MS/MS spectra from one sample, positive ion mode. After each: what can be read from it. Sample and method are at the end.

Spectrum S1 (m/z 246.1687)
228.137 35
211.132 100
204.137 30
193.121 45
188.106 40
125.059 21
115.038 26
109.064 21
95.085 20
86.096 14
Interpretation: C12H24NO4+; most likely C12H20O4 as [M+NH4]+. No structure assigned. Elutes at 275 s.
Fragment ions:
- 95.085: C7H11+
- 109.064: C7H9O+
- 115.038: C5H7O3+
- 125.059: C7H9O2+
- 193.121: C12H17O2+
- 211.132: C12H19O3+

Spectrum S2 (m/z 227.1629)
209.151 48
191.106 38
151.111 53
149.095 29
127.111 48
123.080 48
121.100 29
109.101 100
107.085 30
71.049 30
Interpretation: C13H23O3+; most likely C13H22O3 as [M+H]+. No structure assigned. Elutes at 282 s.
Fragment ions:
- 71.049: C4H7O+
- 107.085: C8H11+
- 109.101: C8H13+
- 121.100: C9H13+
- 123.080: C8H11O+
- 127.111: C8H15O+
- 149.095: C10H13O+
- 151.111: C10H15O+

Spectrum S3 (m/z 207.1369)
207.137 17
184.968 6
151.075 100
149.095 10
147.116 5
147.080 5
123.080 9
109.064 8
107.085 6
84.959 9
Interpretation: Composition C13H19O2+; not identified further. Elutes at 285 s.
Fragment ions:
- 107.085: C8H11+
- 109.064: C7H9O+
- 123.080: C8H11O+
- 147.080: C10H11O+
- 147.116: C11H15+
- 149.095: C10H13O+
- 151.075: C9H11O2+
- 207.137: C13H19O2+ precursor

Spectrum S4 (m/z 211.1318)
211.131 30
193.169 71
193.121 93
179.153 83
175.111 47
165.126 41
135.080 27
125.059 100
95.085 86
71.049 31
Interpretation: Composition C12H19O3+; not identified further. Elutes at 264 s.
Fragment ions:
- 71.049: C4H7O+
- 95.085: C7H11+
- 125.059: C7H9O2+
- 135.080: C9H11O+
- 165.126: C11H17O+
- 175.111: C12H15O+
- 193.121: C12H17O2+
- 211.131: C12H19O3+ precursor

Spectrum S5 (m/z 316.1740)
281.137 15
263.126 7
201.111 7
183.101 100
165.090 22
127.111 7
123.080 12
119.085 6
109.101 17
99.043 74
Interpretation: Composition C15H26NO6+; not identified further. Elutes at 285 s.
Fragment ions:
- 99.043: C5H7O2+
- 109.101: C8H13+
- 119.085: C9H11+
- 123.080: C8H11O+
- 127.111: C8H15O+
- 165.090: C10H13O2+
- 183.101: C10H15O3+
- 201.111: C10H17O4+
- 263.126: C15H19O4+
- 281.137: C15H21O5+

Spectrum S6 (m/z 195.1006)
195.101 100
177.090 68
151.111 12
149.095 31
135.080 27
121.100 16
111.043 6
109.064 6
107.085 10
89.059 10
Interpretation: C11H15O3+; most likely C11H14O3 as [M+H]+. No structure assigned. Elutes at 284 s.
Possible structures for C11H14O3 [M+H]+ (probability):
- Dehydrololiolide, (R)-, CC1(C)CC(=O)CC2(C)OC(=O)C=C12, p=0.27
- none of these, p=0.73
Fragment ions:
- 107.085: C8H11+
- 109.064: C7H9O+
- 111.043: C6H7O2+
- 121.100: C9H13+
- 135.080: C9H11O+
- 149.095: C10H13O+
- 151.111: C10H15O+
- 177.090: C11H13O2+
- 195.101: C11H15O3+ precursor

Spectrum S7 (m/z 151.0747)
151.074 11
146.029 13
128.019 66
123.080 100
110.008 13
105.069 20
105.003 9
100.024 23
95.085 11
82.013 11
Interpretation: Composition C9H11O2+; not identified further. Elutes at 288 s.
Fragment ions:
- 95.085: C7H11+
- 105.069: C8H9+
- 123.080: C8H11O+
- 151.074: C9H11O2+ precursor

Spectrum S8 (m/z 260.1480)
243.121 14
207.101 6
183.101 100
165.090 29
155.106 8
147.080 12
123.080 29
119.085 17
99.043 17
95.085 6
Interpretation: Composition C12H22NO5+; not identified further. Elutes at 265 s.
Fragment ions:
- 95.085: C7H11+
- 99.043: C5H7O2+
- 119.085: C9H11+
- 123.080: C8H11O+
- 147.080: C10H11O+
- 155.106: C9H15O2+
- 165.090: C10H13O2+
- 183.101: C10H15O3+
- 207.101: C12H15O3+
- 243.121: C12H19O5+

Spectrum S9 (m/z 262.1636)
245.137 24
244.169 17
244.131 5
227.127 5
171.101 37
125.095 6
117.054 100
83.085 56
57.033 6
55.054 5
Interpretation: Composition C12H24NO5+; not identified further. Elutes at 262 s.
Fragment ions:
- 55.054: C4H7+
- 57.033: C3H5O+
- 83.085: C6H11+
- 117.054: C5H9O3+
- 125.095: C8H13O+
- 171.101: C9H15O3+
- 227.127: C12H19O4+
- 245.137: C12H21O5+

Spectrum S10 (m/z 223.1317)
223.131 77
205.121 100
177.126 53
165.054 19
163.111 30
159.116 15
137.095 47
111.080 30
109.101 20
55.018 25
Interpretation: Composition C13H19O3+; not identified further. Elutes at 286 s.
Fragment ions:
- 55.018: C3H3O+
- 109.101: C8H13+
- 111.080: C7H11O+
- 137.095: C9H13O+
- 159.116: C12H15+
- 163.111: C11H15O+
- 165.054: C9H9O3+
- 177.126: C12H17O+
- 205.121: C13H17O2+
- 223.131: C13H19O3+ precursor

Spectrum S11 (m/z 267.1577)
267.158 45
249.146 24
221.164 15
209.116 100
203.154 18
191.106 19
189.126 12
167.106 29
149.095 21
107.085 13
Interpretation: Composition C15H23O4+; not identified further. Elutes at 287 s.
Fragment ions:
- 107.085: C8H11+
- 149.095: C10H13O+
- 167.106: C10H15O2+
- 189.126: C13H17O+
- 191.106: C12H15O2+
- 209.116: C12H17O3+
- 267.158: C15H23O4+ precursor

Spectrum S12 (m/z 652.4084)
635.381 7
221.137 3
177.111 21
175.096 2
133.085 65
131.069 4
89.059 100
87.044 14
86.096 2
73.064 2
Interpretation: Formula C28H58O15, ion [M+NH4]+. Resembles HO-PEG14-OH (OCCOCCOCCOCCOCCOCCOCCOCCOCCOCCOCCOCCOCCOCCO) but not peak for peak; possibly an isomer. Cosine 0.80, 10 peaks. Elutes at 270 s.
Fragment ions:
- 73.064: C4H9O+
- 87.044: C4H7O2+
- 89.059: C4H9O2+
- 131.069: C6H11O3+
- 133.085: C6H13O3+
- 175.096: C8H15O4+
- 177.111: C8H17O4+
- 221.137: C10H21O5+

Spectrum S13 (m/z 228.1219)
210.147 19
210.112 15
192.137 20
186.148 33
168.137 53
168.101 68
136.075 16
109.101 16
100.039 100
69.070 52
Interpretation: Composition C11H18NO4+; not identified further. Elutes at 264 s.
Fragment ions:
- 69.070: C5H9+
- 100.039: C4H6NO2+
- 109.101: C8H13+
- 136.075: C8H10NO+
- 168.101: C9H14NO2+
- 210.112: C11H16NO3+

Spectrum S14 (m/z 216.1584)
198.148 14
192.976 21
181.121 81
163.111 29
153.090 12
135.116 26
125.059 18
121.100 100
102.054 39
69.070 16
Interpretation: Composition C11H22NO3+; not identified further. Elutes at 283 s.
Fragment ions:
- 69.070: C5H9+
- 121.100: C9H13+
- 135.116: C10H15+
- 153.090: C9H13O2+
- 163.111: C11H15O+
- 181.121: C11H17O2+
- 198.148: C11H20NO2+

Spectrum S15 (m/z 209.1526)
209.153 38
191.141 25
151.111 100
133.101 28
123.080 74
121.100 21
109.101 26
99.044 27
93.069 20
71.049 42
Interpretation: Composition C13H21O2+; not identified further. Elutes at 271 s.
Fragment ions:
- 71.049: C4H7O+
- 93.069: C7H9+
- 99.044: C5H7O2+
- 109.101: C8H13+
- 121.100: C9H13+
- 123.080: C8H11O+
- 133.101: C10H13+
- 151.111: C10H15O+
- 209.153: C13H21O2+ precursor

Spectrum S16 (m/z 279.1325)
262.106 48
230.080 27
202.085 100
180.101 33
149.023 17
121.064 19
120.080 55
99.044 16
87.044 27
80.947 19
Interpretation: Best ion formula, uncertain: C14H19N2O4+. Elutes at 281 s.
Fragment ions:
- 87.044: C4H7O2+
- 99.044: C5H7O2+
- 120.080: C8H10N+
- 121.064: C8H9O+
- 149.023: C8H5O3+
- 180.101: C10H14NO2+
- 202.085: C12H12NO2+
- 230.080: C13H12NO3+
- 262.106: C14H16NO4+

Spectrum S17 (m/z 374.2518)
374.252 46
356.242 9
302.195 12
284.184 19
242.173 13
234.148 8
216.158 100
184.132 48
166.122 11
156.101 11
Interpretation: C19H36NO6+; most likely C19H35NO6 as [M+H]+. No structure assigned. Elutes at 284 s.
Fragment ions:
- 156.101: C8H14NO2+
- 166.122: C10H16NO+
- 184.132: C10H18NO2+
- 216.158: C11H22NO3+
- 242.173: C13H24NO3+
- 284.184: C15H26NO4+
- 302.195: C15H28NO5+
- 356.242: C19H34NO5+
- 374.252: C19H36NO6+ precursor

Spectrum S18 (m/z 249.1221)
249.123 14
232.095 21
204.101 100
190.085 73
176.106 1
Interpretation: C13H17N2O3+; most likely C13H16N2O3 as [M+H]+. No structure assigned. Elutes at 278 s.
Possible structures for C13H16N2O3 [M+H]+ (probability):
- 2-(5-methoxy-1,3-dimethyl-2-oxoindol-3-yl)acetamide, COc1ccc2c(c1)C(C)(CC(N)=O)C(=O)N2C, p=0.30
- none of these, p=0.70
Fragment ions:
- 190.085: C11H12NO2+
- 204.101: C12H14NO2+
- 232.095: C13H14NO3+
- 249.123: C13H17N2O3+ precursor

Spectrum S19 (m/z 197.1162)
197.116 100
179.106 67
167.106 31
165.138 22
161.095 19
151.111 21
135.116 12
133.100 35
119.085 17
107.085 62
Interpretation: C11H17O3+; most likely C11H16O3 as [M+H]+. No structure assigned. Elutes at 268 s.
Fragment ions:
- 107.085: C8H11+
- 119.085: C9H11+
- 133.100: C10H13+
- 135.116: C10H15+
- 151.111: C10H15O+
- 161.095: C11H13O+
- 167.106: C10H15O2+
- 179.106: C11H15O2+
- 197.116: C11H17O3+ precursor

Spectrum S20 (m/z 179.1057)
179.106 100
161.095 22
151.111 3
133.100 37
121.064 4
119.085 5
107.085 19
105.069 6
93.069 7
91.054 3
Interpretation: Composition C11H15O2+; not identified further. May be an in-source fragment. Elutes at 273 s.
Fragment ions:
- 91.054: C7H7+
- 93.069: C7H9+
- 105.069: C8H9+
- 107.085: C8H11+
- 119.085: C9H11+
- 121.064: C8H9O+
- 133.100: C10H13+
- 151.111: C10H15O+
- 161.095: C11H13O+
- 179.106: C11H15O2+ precursor

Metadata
Listed for the study as a whole: environmental samples, Synechococcus
Mass spectrometer: Q Exactive Plus
Preparation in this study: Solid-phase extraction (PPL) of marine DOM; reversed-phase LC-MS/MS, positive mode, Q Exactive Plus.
Material: algal extract
Method: positive mode MS2, Q Exactive Plus
Project: DOM Inter-Laboratory-LCMS-2021-Lab030
